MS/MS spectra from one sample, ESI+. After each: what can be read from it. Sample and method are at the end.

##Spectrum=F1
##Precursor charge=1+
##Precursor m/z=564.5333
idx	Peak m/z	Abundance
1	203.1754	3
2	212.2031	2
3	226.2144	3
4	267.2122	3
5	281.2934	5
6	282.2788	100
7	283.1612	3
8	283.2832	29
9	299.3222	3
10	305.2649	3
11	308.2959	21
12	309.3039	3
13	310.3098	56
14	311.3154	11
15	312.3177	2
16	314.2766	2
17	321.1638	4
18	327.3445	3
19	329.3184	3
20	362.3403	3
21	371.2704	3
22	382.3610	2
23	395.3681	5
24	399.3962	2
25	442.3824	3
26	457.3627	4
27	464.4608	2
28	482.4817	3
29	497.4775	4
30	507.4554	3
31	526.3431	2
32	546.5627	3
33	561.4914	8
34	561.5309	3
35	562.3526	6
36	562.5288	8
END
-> The ion is C36H70NO3+. Retention 723 s.
Peaks:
  m/z 282.2788 C18H36NO+
  m/z 308.2959 C20H38NO+
  m/z 310.3098 C20H40NO+

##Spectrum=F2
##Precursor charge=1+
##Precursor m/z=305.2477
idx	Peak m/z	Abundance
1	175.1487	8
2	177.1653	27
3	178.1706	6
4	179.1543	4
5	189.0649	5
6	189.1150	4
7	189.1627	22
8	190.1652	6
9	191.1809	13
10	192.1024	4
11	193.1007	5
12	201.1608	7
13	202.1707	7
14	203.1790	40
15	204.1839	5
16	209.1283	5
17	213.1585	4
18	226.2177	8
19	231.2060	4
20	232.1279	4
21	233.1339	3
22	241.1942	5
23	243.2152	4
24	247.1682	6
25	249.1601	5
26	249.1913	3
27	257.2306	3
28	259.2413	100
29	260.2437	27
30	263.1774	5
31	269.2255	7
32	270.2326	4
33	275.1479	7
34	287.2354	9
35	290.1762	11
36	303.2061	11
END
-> C20H33O2+; most likely C20H32O2 as [M+H]+. No structure assigned. Retention 486 s.
Peaks:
  m/z 175.1487 C13H19+
  m/z 189.1627 C14H21+
  m/z 203.1790 C15H23+
  m/z 241.1942 C18H25+
  m/z 247.1682 C16H23O2+
  m/z 259.2413 C19H31+
  m/z 269.2255 C20H29+
  m/z 287.2354 C20H31O+
Ranked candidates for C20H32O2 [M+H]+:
  8(14)-Abietenic acid, CC(C)C1C=C2CCC3C(C)(C(=O)O)CCCC3(C)C2CC1, p=31%
  Dihydroisopimaric acid, CCC1(C)CCC2C(=CCC3C(C)(C(=O)O)CCCC23C)C1, p=9%
  C=CC(C)CCC1(C)C(C)CCC2C3(C)CCCC21OC3=O, p=3%
  other, p=57%

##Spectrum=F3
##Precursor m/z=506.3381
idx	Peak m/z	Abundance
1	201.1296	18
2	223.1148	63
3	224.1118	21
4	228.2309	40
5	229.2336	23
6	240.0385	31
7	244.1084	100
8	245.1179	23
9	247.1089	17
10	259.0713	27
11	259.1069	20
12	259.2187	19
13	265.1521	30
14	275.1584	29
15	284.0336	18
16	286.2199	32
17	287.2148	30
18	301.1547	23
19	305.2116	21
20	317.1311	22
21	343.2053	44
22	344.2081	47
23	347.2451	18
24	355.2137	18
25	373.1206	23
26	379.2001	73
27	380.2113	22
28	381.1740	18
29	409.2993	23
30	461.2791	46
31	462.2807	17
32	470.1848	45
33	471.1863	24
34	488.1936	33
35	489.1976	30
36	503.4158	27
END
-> Unknown. Retention 427 s.

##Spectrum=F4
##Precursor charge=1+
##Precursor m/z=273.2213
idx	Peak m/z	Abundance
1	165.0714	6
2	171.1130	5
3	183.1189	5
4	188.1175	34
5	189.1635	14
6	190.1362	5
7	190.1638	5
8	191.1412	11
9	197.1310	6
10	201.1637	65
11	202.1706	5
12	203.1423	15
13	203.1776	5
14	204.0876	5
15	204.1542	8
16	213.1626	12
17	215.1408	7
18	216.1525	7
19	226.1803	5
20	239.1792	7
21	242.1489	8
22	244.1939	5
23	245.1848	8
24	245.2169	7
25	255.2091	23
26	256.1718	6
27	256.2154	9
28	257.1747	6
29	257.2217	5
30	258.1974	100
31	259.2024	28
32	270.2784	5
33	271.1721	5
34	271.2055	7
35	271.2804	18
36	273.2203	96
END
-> The ion is C19H29O+. Retention 490 s.
Peaks:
  m/z 189.1635 C14H21+
  m/z 201.1637 C15H21+
  m/z 203.1423 C14H19O+
  m/z 213.1626 C16H21+
  m/z 239.1792 C18H23+
  m/z 258.1974 C18H26O+•
  m/z 273.2203 C19H29O+ precursor

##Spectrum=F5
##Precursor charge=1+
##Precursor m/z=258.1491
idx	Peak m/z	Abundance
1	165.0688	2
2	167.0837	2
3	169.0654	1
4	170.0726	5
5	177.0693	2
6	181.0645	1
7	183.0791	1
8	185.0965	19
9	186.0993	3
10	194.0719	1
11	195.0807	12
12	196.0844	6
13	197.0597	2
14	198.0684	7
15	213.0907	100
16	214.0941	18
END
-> The ion is C16H20NO2+. Retention 185 s.
Peaks:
  m/z 185.0965 C13H13O+
  m/z 195.0807 C14H11O+
  m/z 213.0907 C14H13O2+

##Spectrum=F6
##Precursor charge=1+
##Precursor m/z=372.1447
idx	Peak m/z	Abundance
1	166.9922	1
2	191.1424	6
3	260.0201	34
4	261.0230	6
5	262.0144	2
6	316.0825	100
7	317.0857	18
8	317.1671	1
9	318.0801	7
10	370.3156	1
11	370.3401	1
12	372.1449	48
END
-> C21H26NOS2+; most likely C21H25NOS2 as [M+H]+. No structure assigned. Retention 497 s.
Peaks:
  m/z 191.1424 C13H19O+
  m/z 260.0201 C13H10NOS2+
  m/z 316.0825 C17H18NOS2+
  m/z 372.1449 C21H26NOS2+ precursor
Ranked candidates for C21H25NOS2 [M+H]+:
  CC(C)(C)c1cc(Sc2nc3ccccc3s2)cc(C(C)(C)C)c1O (in silico), p=19%
  CC(C)(C)c1cc(Sc2nc3ccccc3s2)c(O)c(C(C)(C)C)c1 (in silico), p=4%
  other, p=77%

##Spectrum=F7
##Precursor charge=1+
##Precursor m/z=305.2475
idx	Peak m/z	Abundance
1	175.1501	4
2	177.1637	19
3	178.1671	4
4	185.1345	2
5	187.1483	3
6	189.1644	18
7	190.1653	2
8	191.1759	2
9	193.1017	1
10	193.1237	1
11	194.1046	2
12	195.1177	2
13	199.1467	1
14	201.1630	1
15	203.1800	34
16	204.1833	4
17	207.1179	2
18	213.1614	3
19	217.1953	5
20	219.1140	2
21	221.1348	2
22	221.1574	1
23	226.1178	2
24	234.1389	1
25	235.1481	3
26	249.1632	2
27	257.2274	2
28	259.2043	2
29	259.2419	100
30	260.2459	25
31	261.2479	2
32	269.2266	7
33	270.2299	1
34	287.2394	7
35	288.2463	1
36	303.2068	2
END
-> C20H33O2+; most likely C20H32O2 as [M+H]+. No structure assigned. Retention 494 s.
Peaks:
  m/z 177.1637 C13H21+
  m/z 189.1644 C14H21+
  m/z 203.1800 C15H23+
  m/z 217.1953 C16H25+
  m/z 259.2419 C19H31+
  m/z 269.2266 C20H29+
Ranked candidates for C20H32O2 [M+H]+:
  8(14)-Abietenic acid, CC(C)C1C=C2CCC3C(C)(C(=O)O)CCCC3(C)C2CC1, p=31%
  Dihydroisopimaric acid, CCC1(C)CCC2C(=CCC3C(C)(C(=O)O)CCCC23C)C1, p=9%
  C=CC(C)CCC1(C)C(C)CCC2C3(C)CCCC21OC3=O, p=3%
  other, p=57%

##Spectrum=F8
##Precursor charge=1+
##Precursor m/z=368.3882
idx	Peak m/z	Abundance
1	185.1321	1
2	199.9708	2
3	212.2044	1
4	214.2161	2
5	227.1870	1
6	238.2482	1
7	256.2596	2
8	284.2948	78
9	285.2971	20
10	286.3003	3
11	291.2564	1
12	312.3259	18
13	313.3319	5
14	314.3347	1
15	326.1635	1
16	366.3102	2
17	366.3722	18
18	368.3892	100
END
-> C24H50NO+; most likely C24H49NO as [M+H]+. No structure assigned. Retention 617 s.
Peaks:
  m/z 284.2948 C18H38NO+
  m/z 312.3259 C20H42NO+
  m/z 368.3892 C24H50NO+ precursor
Ranked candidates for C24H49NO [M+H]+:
  N-hexyloctadecanamide, CCCCCCCCCCCCCCCCCC(=O)NCCCCCC, p=20%
  other, p=80%

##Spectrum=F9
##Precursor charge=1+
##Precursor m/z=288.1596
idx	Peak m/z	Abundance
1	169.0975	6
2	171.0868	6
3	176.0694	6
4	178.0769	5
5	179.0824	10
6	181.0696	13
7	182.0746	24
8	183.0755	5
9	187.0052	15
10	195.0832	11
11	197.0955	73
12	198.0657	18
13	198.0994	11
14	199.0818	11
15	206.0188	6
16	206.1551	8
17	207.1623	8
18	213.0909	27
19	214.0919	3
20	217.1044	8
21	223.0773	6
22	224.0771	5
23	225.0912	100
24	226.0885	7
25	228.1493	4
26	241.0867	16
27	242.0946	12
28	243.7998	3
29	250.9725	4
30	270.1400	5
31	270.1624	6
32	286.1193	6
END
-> The ion is C17H22NO3+. Retention 187 s.
Peaks:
  m/z 197.0955 C14H13O+
  m/z 213.0909 C14H13O2+
  m/z 225.0912 C15H13O2+
  m/z 242.0946 C15H14O3+•

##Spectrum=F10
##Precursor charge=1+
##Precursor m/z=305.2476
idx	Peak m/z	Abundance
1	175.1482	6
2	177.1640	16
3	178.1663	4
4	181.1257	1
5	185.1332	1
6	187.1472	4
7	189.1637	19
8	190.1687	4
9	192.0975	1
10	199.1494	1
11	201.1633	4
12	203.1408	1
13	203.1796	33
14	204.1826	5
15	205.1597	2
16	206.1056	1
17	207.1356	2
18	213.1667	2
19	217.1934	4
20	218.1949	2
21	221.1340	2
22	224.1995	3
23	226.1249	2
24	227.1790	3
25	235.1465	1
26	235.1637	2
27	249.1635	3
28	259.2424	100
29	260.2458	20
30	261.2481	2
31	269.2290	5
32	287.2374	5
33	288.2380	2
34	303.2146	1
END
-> The ion is C20H33O2+. Retention 493 s.
Peaks:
  m/z 175.1482 C13H19+
  m/z 177.1640 C13H21+
  m/z 187.1472 C14H19+
  m/z 189.1637 C14H21+
  m/z 203.1796 C15H23+
  m/z 259.2424 C19H31+
  m/z 287.2374 C20H31O+

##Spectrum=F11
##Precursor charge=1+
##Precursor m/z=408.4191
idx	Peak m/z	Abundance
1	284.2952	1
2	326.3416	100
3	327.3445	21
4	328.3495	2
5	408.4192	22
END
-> C27H54NO+; most likely C27H53NO as [M+H]+. No structure assigned. Class: Fatty Acyls. Retention 631 s.
Peaks:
  m/z 326.3416 C21H44NO+
  m/z 408.4192 C27H54NO+ precursor

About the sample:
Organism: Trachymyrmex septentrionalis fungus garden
Mass spectrometer: maXis
Sample metadata: extract: dichloromethane/methanol; method: C18 reversed phase, ESI, maXis Q-TOF; material: fungus garden
Project: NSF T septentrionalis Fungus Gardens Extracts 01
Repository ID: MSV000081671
